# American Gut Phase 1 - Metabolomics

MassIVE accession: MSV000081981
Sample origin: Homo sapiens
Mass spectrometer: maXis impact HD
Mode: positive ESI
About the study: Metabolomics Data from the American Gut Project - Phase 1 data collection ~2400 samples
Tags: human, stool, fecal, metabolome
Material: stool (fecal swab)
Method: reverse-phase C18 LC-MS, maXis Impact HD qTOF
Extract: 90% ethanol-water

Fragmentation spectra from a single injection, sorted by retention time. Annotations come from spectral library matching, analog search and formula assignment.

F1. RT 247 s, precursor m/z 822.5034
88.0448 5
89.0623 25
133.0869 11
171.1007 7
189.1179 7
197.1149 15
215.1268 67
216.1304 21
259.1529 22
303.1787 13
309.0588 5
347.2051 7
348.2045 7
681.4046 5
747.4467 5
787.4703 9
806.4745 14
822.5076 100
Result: Ion formula C37H76NO18+; adduct and structure open.
Peak formulas, by exact mass: m/z 822.5076 C37H76NO18+ (precursor); m/z 806.4745 C36H72NO18+; m/z 787.4703 C37H71O17+; m/z 347.2051 C17H31O7+; m/z 309.0588 C14H13O8+; m/z 303.1787 C15H27O6+; m/z 259.1529 C13H23O5+; m/z 215.1268 C11H19O4+; m/z 171.1007 C9H15O3+

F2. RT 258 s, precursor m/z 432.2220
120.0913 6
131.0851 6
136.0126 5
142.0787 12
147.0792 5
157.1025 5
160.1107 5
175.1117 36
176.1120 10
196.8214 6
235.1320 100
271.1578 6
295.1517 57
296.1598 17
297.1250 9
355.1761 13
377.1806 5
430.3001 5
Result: C20H34NO9+; most likely C20H30O9 as [M+NH4]+. No structure assigned.
Ranked candidates for C20H30O9 [M+NH4]+: C=C(CCOC(C)=O)CC1CC(OC(C)=O)C(OC(C)=O)C(CCOC(C)=O)O1, p=13%; CC(=O)OC(C)C(OC(C)=O)C(OC(C)=O)C(CCC1CCCC1=O)OC(C)=O (in silico), p=3%; not listed, p=84%
Peak formulas, by exact mass: m/z 377.1806 C17H29O9+; m/z 355.1761 C18H27O7+; m/z 296.1598 C16H24O5+•; m/z 295.1517 C16H23O5+; m/z 235.1320 C14H19O3+; m/z 175.1117 C12H15O+; m/z 147.0792 C10H11O+; m/z 131.0851 C10H11+

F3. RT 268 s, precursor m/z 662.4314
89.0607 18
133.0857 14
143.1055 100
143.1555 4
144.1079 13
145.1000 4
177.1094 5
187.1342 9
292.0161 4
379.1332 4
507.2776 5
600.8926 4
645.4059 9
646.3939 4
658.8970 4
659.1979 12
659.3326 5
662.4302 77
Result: Ion formula C30H64NO14+; adduct and structure open.
Peak formulas, by exact mass: m/z 662.4302 C30H64NO14+ (precursor); m/z 645.4059 C30H61O14+; m/z 143.1055 C8H15O2+; m/z 133.0857 C6H13O3+

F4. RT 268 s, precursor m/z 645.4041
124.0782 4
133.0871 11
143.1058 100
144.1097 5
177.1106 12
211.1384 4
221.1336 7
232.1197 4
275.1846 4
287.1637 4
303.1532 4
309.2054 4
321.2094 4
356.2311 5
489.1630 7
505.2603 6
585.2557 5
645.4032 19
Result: Ion formula C30H61O14+; adduct and structure open.
Peak formulas, by exact mass: m/z 645.4032 C30H61O14+ (precursor); m/z 309.2054 C18H29O4+; m/z 275.1846 C14H27O5+; m/z 143.1058 C8H15O2+

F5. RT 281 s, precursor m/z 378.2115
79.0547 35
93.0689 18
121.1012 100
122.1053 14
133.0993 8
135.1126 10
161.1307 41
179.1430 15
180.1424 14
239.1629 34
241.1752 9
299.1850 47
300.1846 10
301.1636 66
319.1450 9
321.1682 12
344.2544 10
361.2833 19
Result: C17H32NO8+; most likely C17H28O8 as [M+NH4]+. No structure assigned. Class: Carboxylic acids and derivatives.
Ranked candidates for C17H28O8 [M+NH4]+: [5-acetyloxy-3,3-bis(2-acetyloxyethyl)pentyl] acetate, CC(=O)OCCC(CCOC(C)=O)(CCOC(C)=O)CCOC(C)=O, p=14%; 4,6,8-triacetyloxynonan-2-yl acetate, CC(=O)OC(C)CC(CC(CC(C)OC(C)=O)OC(C)=O)OC(C)=O, p=11%; [(2R,3R,4R,5S)-3,4,5-triacetyloxynonan-2-yl] acetate, CCCCC(OC(C)=O)C(OC(C)=O)C(OC(C)=O)C(C)OC(C)=O, p=6%; CC(=O)OCC(CCCCCC(COC(C)=O)OC(C)=O)OC(C)=O (in silico), p=3%; not listed, p=66%
Peak formulas, by exact mass: m/z 301.1636 C15H25O6+; m/z 299.1850 C16H27O5+; m/z 239.1629 C14H23O3+; m/z 179.1430 C12H19O+; m/z 121.1012 C9H13+; m/z 93.0689 C7H9+; m/z 79.0547 C6H7+

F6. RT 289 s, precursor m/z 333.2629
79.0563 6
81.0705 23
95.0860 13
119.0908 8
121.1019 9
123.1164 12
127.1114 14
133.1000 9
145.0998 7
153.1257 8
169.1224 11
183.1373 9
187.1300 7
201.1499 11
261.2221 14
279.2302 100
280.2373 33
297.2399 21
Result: C18H37O5+; most likely C18H36O5 as [M+H]+. No structure assigned. Class: Fatty Acyls.
Ranked candidates for C18H36O5 [M+H]+: 10,11,12-trihydroxyoctadecanoic acid, CCCCCCC(O)C(O)C(O)CCCCCCCCC(=O)O, p=9%; 9,11,12-trihydroxyoctadecanoic acid, CCCCCCC(O)C(O)CC(O)CCCCCCCC(=O)O, p=4%; 9,10,12-trihydroxyoctadecanoic acid, CCCCCCC(O)CC(O)C(O)CCCCCCCC(=O)O, p=4%; Isophloionolic acid, O=C(O)CCCCCCCC(O)C(O)CCCCCCCCO, p=3%; not listed, p=80%
Peak formulas, by exact mass: m/z 279.2302 C18H31O2+; m/z 261.2221 C18H29O+; m/z 183.1373 C11H19O2+; m/z 169.1224 C10H17O2+; m/z 133.1000 C10H13+; m/z 127.1114 C8H15O+; m/z 123.1164 C9H15+; m/z 121.1019 C9H13+; m/z 95.0860 C7H11+; m/z 81.0705 C6H9+

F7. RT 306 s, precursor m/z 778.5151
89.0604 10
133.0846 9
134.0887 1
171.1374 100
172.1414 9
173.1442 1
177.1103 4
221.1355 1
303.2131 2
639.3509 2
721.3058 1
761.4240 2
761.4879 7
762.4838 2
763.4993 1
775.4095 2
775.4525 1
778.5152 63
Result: Ion formula C36H76NO16+; adduct and structure open. Another ion of the same compound would help confirm this.
Peak formulas, by exact mass: m/z 778.5152 C36H76NO16+ (precursor); m/z 761.4879 C36H73O16+; m/z 171.1374 C10H19O2+; m/z 89.0604 C4H9O2+

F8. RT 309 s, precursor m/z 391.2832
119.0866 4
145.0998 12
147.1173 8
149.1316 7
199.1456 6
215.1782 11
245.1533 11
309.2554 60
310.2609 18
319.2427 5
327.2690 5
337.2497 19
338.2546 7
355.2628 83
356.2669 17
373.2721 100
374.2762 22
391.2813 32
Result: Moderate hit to 12-Ketolithocholic acid, CC(CCC(=O)O)C1CCC2C3CCC4CC(O)CCC4(C)C3CC(=O)C12C; C24H38O4 as [M+H]+. The formula is firmer than the structure.
Peak formulas, by exact mass: m/z 391.2813 C24H39O4+ (precursor); m/z 373.2721 C24H37O3+; m/z 355.2628 C24H35O2+; m/z 327.2690 C23H35O+; m/z 319.2427 C24H31+; m/z 309.2554 C23H33+; m/z 245.1533 C16H21O2+; m/z 215.1782 C16H23+; m/z 149.1316 C11H17+

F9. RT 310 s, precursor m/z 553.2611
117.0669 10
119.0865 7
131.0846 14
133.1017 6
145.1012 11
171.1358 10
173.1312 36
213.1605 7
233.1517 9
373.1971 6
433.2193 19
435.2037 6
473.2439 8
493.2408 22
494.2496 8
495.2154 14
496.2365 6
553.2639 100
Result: Ion formula C26H42NaO11+; adduct and structure open.
Peak formulas, by exact mass: m/z 553.2639 C26H42NaO11+ (precursor); m/z 493.2408 C24H38NaO9+; m/z 373.1971 C20H30NaO5+; m/z 173.1312 C13H17+; m/z 145.1012 C11H13+; m/z 133.1017 C10H13+; m/z 131.0846 C10H11+

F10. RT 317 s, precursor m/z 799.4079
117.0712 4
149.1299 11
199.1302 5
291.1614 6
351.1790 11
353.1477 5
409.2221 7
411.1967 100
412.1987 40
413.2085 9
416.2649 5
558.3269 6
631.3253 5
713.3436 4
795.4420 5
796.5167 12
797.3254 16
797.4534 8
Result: C38H64NaO16+; most likely C19H32O8 as [2M+Na]+. No structure assigned. Another ion of the same compound would help confirm this.
Peak formulas, by exact mass: m/z 631.3253 C29H52NaO13+; m/z 409.2221 C22H33O7+; m/z 199.1302 C9H20NaO3+

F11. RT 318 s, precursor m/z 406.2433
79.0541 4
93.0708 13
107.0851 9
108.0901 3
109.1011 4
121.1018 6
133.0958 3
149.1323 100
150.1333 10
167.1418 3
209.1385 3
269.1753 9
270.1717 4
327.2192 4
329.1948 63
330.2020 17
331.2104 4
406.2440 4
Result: C19H36NO8+; most likely C19H32O8 as [M+NH4]+. No structure assigned. Class: Carboxylic acids and derivatives.
Peak formulas, by exact mass: m/z 406.2440 C19H36NO8+ (precursor); m/z 331.2104 C17H31O6+; m/z 329.1948 C17H29O6+; m/z 269.1753 C15H25O4+; m/z 149.1323 C11H17+; m/z 121.1018 C9H13+; m/z 107.0851 C8H11+

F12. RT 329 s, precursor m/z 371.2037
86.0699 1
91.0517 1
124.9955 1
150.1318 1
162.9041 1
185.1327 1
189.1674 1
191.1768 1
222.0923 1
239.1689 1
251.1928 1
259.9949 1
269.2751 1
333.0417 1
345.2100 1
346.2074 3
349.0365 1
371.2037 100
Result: Unknown.

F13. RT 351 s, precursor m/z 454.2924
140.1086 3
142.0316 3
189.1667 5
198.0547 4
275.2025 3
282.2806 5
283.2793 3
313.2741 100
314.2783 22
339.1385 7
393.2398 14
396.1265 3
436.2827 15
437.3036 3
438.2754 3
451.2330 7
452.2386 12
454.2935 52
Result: Level 3: LPE 16:0 | C21H44NO7P | [M+H]+.
Peak formulas, by exact mass: m/z 454.2935 C21H45NO7P+ (precursor); m/z 436.2827 C21H43NO6P+; m/z 393.2398 C19H38O6P+; m/z 313.2741 C19H37O3+

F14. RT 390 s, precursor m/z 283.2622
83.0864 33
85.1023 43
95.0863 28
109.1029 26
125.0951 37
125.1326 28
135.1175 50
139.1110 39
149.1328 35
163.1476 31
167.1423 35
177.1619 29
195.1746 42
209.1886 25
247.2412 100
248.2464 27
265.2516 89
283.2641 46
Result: Ion formula C18H35O2+; adduct and structure open.
Peak formulas, by exact mass: m/z 283.2641 C18H35O2+ (precursor); m/z 265.2516 C18H33O+; m/z 247.2412 C18H31+; m/z 209.1886 C14H25O+; m/z 195.1746 C13H23O+; m/z 167.1423 C11H19O+; m/z 149.1328 C11H17+; m/z 139.1110 C9H15O+; m/z 135.1175 C10H15+; m/z 125.1326 C9H17+; m/z 125.0951 C8H13O+; m/z 95.0863 C7H11+

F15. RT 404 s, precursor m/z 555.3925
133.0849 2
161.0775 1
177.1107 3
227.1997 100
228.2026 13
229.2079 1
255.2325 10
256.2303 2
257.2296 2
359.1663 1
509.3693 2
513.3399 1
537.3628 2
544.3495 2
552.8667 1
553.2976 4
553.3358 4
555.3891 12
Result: No confident match or formula.

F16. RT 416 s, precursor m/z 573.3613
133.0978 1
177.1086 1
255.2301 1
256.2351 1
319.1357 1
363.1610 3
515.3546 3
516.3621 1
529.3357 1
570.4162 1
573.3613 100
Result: C28H54NaO10+; most likely C28H54O10 as [M+Na]+. No structure assigned.
Ranked candidates for C28H54O10 [M+Na]+: CCCCCCCCCCCCCC(=O)OCCOCCOCCOCCOCCOCCOCC(=O)O (in silico), p=22%; not listed, p=78%
Peak formulas, by exact mass: m/z 573.3613 C28H54NaO10+ (precursor); m/z 363.1610 C14H28NaO9+; m/z 319.1357 C12H24NaO8+; m/z 255.2301 C16H31O2+

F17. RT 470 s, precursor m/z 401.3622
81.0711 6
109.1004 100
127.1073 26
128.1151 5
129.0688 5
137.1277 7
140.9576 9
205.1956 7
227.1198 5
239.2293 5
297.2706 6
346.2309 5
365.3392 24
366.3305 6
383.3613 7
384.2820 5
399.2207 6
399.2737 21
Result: Ion formula C24H49O4+; adduct and structure open. Another ion of the same compound would help confirm this.
Peak formulas, by exact mass: m/z 365.3392 C24H45O2+; m/z 205.1956 C15H25+; m/z 109.1004 C8H13+

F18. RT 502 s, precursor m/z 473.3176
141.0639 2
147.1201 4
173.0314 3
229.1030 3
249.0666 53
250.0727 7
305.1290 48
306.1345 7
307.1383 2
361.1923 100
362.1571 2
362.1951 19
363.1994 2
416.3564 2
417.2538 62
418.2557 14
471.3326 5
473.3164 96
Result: C29H46O3P+; most likely C29H45O3P as [M+H]+. No structure assigned. Class: Benzene and substituted derivatives.
Ranked candidates for C29H45O3P [M+H]+: CC(C)(C)c1ccc(OP(C)(=O)Oc2ccc(C(C)(C)C)cc2C(C)(C)C)c(C(C)(C)C)c1, p=25%; bis(2,4-ditert-butylphenyl) methyl phosphite, COP(Oc1ccc(C(C)(C)C)cc1C(C)(C)C)Oc1ccc(C(C)(C)C)cc1C(C)(C)C, p=14%; Cc1cc(C(C)(C)C)c(OP(O)Oc2ccc(C(C)(C)C)cc2C(C)(C)C)c(C(C)(C)C)c1, p=11%; not listed, p=50%
Peak formulas, by exact mass: m/z 473.3164 C29H46O3P+ (precursor); m/z 417.2538 C25H38O3P+; m/z 361.1923 C21H30O3P+; m/z 305.1290 C17H22O3P+; m/z 249.0666 C13H14O3P+

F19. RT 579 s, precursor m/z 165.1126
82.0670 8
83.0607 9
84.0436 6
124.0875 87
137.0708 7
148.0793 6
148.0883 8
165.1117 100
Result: Ion formula C8H13N4+; adduct and structure open.
Peak formulas, by exact mass: m/z 165.1117 C8H13N4+ (precursor); m/z 124.0875 C6H10N3+; m/z 83.0607 C4H7N2+
